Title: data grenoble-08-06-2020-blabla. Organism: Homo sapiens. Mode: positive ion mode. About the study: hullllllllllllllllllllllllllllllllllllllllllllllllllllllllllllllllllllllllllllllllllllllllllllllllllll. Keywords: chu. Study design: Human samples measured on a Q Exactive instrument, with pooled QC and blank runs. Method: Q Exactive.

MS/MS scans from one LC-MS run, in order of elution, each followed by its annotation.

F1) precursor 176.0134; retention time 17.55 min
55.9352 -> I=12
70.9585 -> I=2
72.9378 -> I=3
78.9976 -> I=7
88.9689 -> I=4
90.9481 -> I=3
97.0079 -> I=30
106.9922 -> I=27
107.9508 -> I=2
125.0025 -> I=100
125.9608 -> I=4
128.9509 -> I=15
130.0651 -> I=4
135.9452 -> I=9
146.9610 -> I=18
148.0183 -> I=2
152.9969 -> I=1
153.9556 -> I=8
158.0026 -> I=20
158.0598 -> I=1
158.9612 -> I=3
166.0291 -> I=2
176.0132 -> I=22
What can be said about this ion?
No confident match or formula.

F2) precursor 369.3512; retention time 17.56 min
55.0550 -> I=5 C4H7+
57.0707 -> I=6 C4H9+
67.0549 -> I=9 C5H7+
69.0705 -> I=8 C5H9+
71.0861 -> I=5 C5H11+
79.0548 -> I=4 C6H7+
81.0704 -> I=18 C6H9+
83.0859 -> I=8 C6H11+
91.0546 -> I=5 C7H7+
93.0701 -> I=7 C7H9+
95.0859 -> I=18 C7H11+
97.1016 -> I=5 C7H13+
105.0701 -> I=10 C8H9+
107.0858 -> I=9 C8H11+
109.1014 -> I=17 C8H13+
111.1174 -> I=3 C8H15+
119.0855 -> I=8 C9H11+
121.1013 -> I=6 C9H13+
123.1165 -> I=6 C9H15+
133.1010 -> I=7 C10H13+
135.1166 -> I=14 C10H15+
145.1010 -> I=2 C11H13+
147.1165 -> I=21 C11H15+
149.1324 -> I=5 C11H17+
159.1164 -> I=2 C12H15+
161.1323 -> I=16 C12H17+
163.1475 -> I=3
175.1483 -> I=8 C13H19+
189.1633 -> I=4 C14H21+
203.1790 -> I=3 C15H23+
215.1786 -> I=4
229.1949 -> I=2 C17H25+
233.2264 -> I=2 C17H29+
243.2097 -> I=4
259.2410 -> I=3
369.3507 -> I=100 C27H45+ (precursor)
What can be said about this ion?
Ion formula C27H45+; adduct and structure open. Likely class: Steroids and steroid derivatives. Confidence 1.00.
Structure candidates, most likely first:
Cholestan-3-One, CC(C)CCCC(C)C1CCC2C3CCC4CC(=O)CCC4(C)C3CCC12C as [M+H-H2O]+ (18%)
5-beta-cholestan-3-beta,6-beta-diol, CC(C)CCCC(C)C1CCC2C3CC(O)C4CC(O)CCC4(C)C3CCC12C as [M+H-2H2O]+ (7%)
5beta-cholestane-3alpha,7alpha-diol, CC(C)CCCC(C)C1CCC2C3C(O)CC4CC(O)CCC4(C)C3CCC12C as [M+H-2H2O]+ (6%)
5alpha-Hydroxycholesterol, CC(C)CCCC(C)C1CCC2C3CCC4(O)CC(O)CCC4(C)C3CCC12C as [M+H-2H2O]+ (6%)
CC(C)CCCC(C)C1CCC2C3CCC4CC(O)CC(O)C4(C)C3CCC12C as [M+H-2H2O]+ (5%)
none of these (58%)

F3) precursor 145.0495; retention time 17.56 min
53.0392 -> I=5 C4H5+ (C2H4O4 lost)
55.0185 -> I=4 C3H3O+ (C3H6O3 lost)
57.0341 -> I=4
62.9297 -> I=1
71.0134 -> I=2
71.0498 -> I=26 C4H7O+ (C2H2O3 lost)
75.0265 -> I=3
81.0341 -> I=8 C5H5O+ (CH2O2 + H2O lost)
83.0138 -> I=1
85.0288 -> I=7 C4H5O2+ (C2H4O2 lost)
92.0956 -> I=1
93.0367 -> I=3
99.0444 -> I=100 C5H7O2+ (CH2O2 lost)
110.9653 -> I=1
117.0701 -> I=2
121.9660 -> I=5
127.0389 -> I=24 C6H7O3+ (H2O lost)
145.0493 -> I=23 C6H9O4+ (precursor)
What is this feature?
Ion formula C6H9O4+; adduct and structure open. Confidence 1.00.

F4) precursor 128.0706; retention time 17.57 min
55.0550 -> I=10 C4H7+ (C2H3NO2 lost)
55.9352 -> I=23
56.0219 -> I=2
57.0454 -> I=11
70.0655 -> I=3 C4H8N+ (C2H2O2 lost)
71.0497 -> I=6 C4H7O+ (C2H3NO lost)
72.0449 -> I=4 C3H6NO+ (C3H4O lost)
72.0816 -> I=2
80.0499 -> I=3 C5H6N+ (CH4O2 lost)
81.0339 -> I=2
82.0290 -> I=2
82.0375 -> I=3
82.0656 -> I=65 C5H8N+ (CH2O2 lost)
83.0494 -> I=3 C5H7O+ (CH3NO lost)
83.0859 -> I=8
84.0811 -> I=3 C5H10N+ (CO2 lost)
85.9650 -> I=2
86.0604 -> I=6 C4H8NO+ (C2H2O lost)
88.9689 -> I=3
90.9478 -> I=2
100.0396 -> I=3 C4H6NO2+ (C2H4 lost)
100.0761 -> I=27 C5H10NO+ (CO lost)
105.0033 -> I=3
109.9649 -> I=2
110.0319 -> I=3
110.0602 -> I=14 C6H8NO+ (H2O lost)
118.0346 -> I=4
123.9660 -> I=3
128.0706 -> I=100 C6H10NO2+ (precursor)
Annotation?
Ion formula C6H10NO2+; adduct and structure open. Likely class: Carboxylic acids and derivatives. Confidence 1.00.

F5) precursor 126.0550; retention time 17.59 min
53.0393 -> I=3
55.0185 -> I=4 C3H3O+ (C3H5NO lost)
55.0550 -> I=2
56.0502 -> I=2
56.9656 -> I=2
68.0501 -> I=2
70.0657 -> I=6 C4H8N+ (C2O2 lost)
71.0497 -> I=2
71.9523 -> I=5
80.0500 -> I=39 C5H6N+ (CH2O2 lost)
81.0340 -> I=3
81.0700 -> I=2
82.0656 -> I=2
84.0810 -> I=2
84.9602 -> I=82
98.0603 -> I=8 C5H8NO+ (CO lost)
99.0441 -> I=2
102.9485 -> I=7
102.9706 -> I=22
108.0446 -> I=100 C6H6NO+ (H2O lost)
109.0283 -> I=2
120.9582 -> I=2
120.9809 -> I=9
126.0549 -> I=66 C6H8NO2+ (precursor)
What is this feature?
Likely formula C6H7NO2 ([M+H]+, ion C6H8NO2+). Likely class: Phenols. Confidence 0.94.
Structure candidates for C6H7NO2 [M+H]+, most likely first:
4-aminobenzene-1,3-diol, Nc1ccc(O)cc1O (7%)
4-Aminocatechol, Nc1ccc(O)c(O)c1 (7%)
3-aminobenzene-1,2-diol, Nc1cccc(O)c1O (7%)
2-aminobenzene-1,3-diol, Nc1c(O)cccc1O (5%)
aminohydroquinone, Nc1cc(O)ccc1O (4%)
none of these (70%)

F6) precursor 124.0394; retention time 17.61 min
55.9899 -> I=1
68.0500 -> I=2 C4H6N+ (C2O2 lost)
80.0500 -> I=1 C5H6N+ (CO2 lost)
96.0447 -> I=14 C5H6NO+ (CO lost)
96.0527 -> I=2
97.0081 -> I=1
97.0396 -> I=1
97.9581 -> I=1
112.0394 -> I=24
124.0393 -> I=100 C6H6NO2+ (precursor)
Identity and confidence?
Ion formula C6H6NO2+; adduct and structure open. Confidence 0.98.
Structure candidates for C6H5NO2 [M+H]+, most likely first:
5-hydroxypyridine-2-carbaldehyde, O=Cc1ccc(O)cn1 (5%)
3-hydroxypyridine-2-carbaldehyde, O=Cc1ncccc1O (4%)
4-oxo-1H-pyridine-2-carbaldehyde, O=Cc1cc(=O)cc[nH]1 (4%)
[1,3]dioxolo[4,5-b]pyridine, c1cnc2c(c1)OCO2 (4%)
none of these (83%)

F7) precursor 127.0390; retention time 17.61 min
53.0394 -> I=6 C4H5+ (C2H2O3 lost)
55.0186 -> I=11 C3H3O+ (C3H4O2 lost)
55.0549 -> I=1 C4H7+ (C2O3 lost)
57.0343 -> I=4 C3H5O+ (C3H2O2 lost)
67.0548 -> I=1
67.9355 -> I=2
68.9822 -> I=1
69.0342 -> I=2 C4H5O+ (C2H2O2 lost)
71.0498 -> I=13 C4H7O+ (C2O2 lost)
79.0548 -> I=1
81.0340 -> I=10 C5H5O+ (CH2O2 lost)
81.0450 -> I=1
81.0704 -> I=5
82.0655 -> I=1
84.9603 -> I=1
84.9923 -> I=1 C3HO3+ (C3H6 lost)
85.0289 -> I=2 C4H5O2+ (C2H2O lost)
85.0652 -> I=1
85.0766 -> I=1
97.0651 -> I=1
99.0443 -> I=6 C5H7O2+ (CO lost)
99.0916 -> I=1
109.0285 -> I=10 C6H5O2+ (H2O lost)
109.0482 -> I=2
109.0650 -> I=1
117.9348 -> I=1
127.0390 -> I=100 C6H7O3+ (precursor)
Best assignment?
Ion formula C6H7O3+; adduct and structure open. Confidence 1.00.

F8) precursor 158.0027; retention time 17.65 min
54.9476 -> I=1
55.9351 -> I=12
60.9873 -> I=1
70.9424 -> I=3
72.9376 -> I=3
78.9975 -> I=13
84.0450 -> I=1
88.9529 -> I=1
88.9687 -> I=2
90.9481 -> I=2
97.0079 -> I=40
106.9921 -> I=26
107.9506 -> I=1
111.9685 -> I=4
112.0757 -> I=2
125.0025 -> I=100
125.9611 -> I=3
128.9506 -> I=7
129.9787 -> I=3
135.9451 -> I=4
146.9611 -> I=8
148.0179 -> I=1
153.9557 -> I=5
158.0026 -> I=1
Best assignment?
Not annotated.

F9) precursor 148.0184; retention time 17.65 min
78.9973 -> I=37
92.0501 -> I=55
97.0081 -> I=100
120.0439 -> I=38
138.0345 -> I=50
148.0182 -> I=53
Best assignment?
No annotation.

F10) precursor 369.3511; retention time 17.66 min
55.0549 -> I=4 C4H7+
57.0705 -> I=6 C4H9+
67.0549 -> I=7 C5H7+
69.0705 -> I=7 C5H9+
71.0861 -> I=4 C5H11+
79.0548 -> I=5 C6H7+
81.0704 -> I=16 C6H9+
83.0860 -> I=9 C6H11+
91.0547 -> I=4 C7H7+
93.0702 -> I=7 C7H9+
95.0859 -> I=19 C7H11+
97.1015 -> I=4 C7H13+
105.0701 -> I=7 C8H9+
107.0857 -> I=7 C8H11+
109.1014 -> I=14 C8H13+
111.1166 -> I=2 C8H15+
119.0857 -> I=8 C9H11+
121.1012 -> I=7 C9H13+
123.1167 -> I=5 C9H15+
133.1010 -> I=7 C10H13+
135.1166 -> I=14 C10H15+
145.1009 -> I=2 C11H13+
147.1166 -> I=21 C11H15+
149.1326 -> I=5 C11H17+
161.1321 -> I=17 C12H17+
163.1478 -> I=2 C12H19+
175.1478 -> I=5 C13H19+
189.1634 -> I=3 C14H21+
201.1635 -> I=2 C15H21+
203.1794 -> I=2 C15H23+
215.1787 -> I=3
233.2259 -> I=2
243.2099 -> I=3
259.2405 -> I=2
287.2726 -> I=2
369.3506 -> I=100 C27H45+ (precursor)
What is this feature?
Ion formula C27H45+; adduct and structure open. Confidence 1.00.
Structure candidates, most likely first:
Cholestan-3-One, CC(C)CCCC(C)C1CCC2C3CCC4CC(=O)CCC4(C)C3CCC12C as [M+H-H2O]+ (18%)
5-beta-cholestan-3-beta,6-beta-diol, CC(C)CCCC(C)C1CCC2C3CC(O)C4CC(O)CCC4(C)C3CCC12C as [M+H-2H2O]+ (7%)
5beta-cholestane-3alpha,7alpha-diol, CC(C)CCCC(C)C1CCC2C3C(O)CC4CC(O)CCC4(C)C3CCC12C as [M+H-2H2O]+ (6%)
5alpha-Hydroxycholesterol, CC(C)CCCC(C)C1CCC2C3CCC4(O)CC(O)CCC4(C)C3CCC12C as [M+H-2H2O]+ (6%)
CC(C)CCCC(C)C1CCC2C3CCC4CC(O)CC(O)C4(C)C3CCC12C as [M+H-2H2O]+ (5%)
none of these (58%)

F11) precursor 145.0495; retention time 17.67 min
53.0393 -> I=6 C4H5+ (C2H4O4 lost)
53.0415 -> I=1
55.0186 -> I=3
57.0341 -> I=4 C3H5O+ (C3H4O3 lost)
62.9297 -> I=2
71.0134 -> I=1
71.0498 -> I=30 C4H7O+ (C2H2O3 lost)
73.0281 -> I=1
75.0266 -> I=2
81.0340 -> I=9 C5H5O+ (CH2O2 + H2O lost)
85.0287 -> I=7 C4H5O2+ (C2H4O2 lost)
88.9019 -> I=1
93.0370 -> I=3
99.0444 -> I=100 C5H7O2+ (CH2O2 lost)
101.0236 -> I=2
121.9659 -> I=7
127.0388 -> I=24 C6H7O3+ (H2O lost)
145.0492 -> I=20 C6H9O4+ (precursor)
What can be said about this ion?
Ion formula C6H9O4+; adduct and structure open. Confidence 1.00.

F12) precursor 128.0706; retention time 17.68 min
54.9472 -> I=2
55.0550 -> I=12 C4H7+ (C2H3NO2 lost)
55.9352 -> I=28
56.0502 -> I=3 C3H6N+ (C3H4O2 lost)
57.0342 -> I=2
57.0453 -> I=9
58.0657 -> I=2
67.0420 -> I=2
70.0657 -> I=8 C4H8N+ (C2H2O2 lost)
71.0496 -> I=6 C4H7O+ (C2H3NO lost)
71.0612 -> I=2
72.0450 -> I=3 C3H6NO+ (C3H4O lost)
80.0496 -> I=2
82.0656 -> I=66 C5H8N+ (CH2O2 lost)
83.0859 -> I=9
84.0810 -> I=3
86.0603 -> I=6 C4H8NO+ (C2H2O lost)
86.9932 -> I=3
88.9688 -> I=4
100.0394 -> I=4 C4H6NO2+ (C2H4 lost)
100.0761 -> I=29 C5H10NO+ (CO lost)
105.0035 -> I=5
105.9558 -> I=2
106.9793 -> I=2
110.0319 -> I=3
110.0600 -> I=14 C6H8NO+ (H2O lost)
118.0354 -> I=3
123.9658 -> I=2
128.0705 -> I=100 C6H10NO2+ (precursor)
Which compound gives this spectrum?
Ion formula C6H10NO2+; adduct and structure open. Likely class: Carboxylic acids and derivatives. Confidence 1.00.
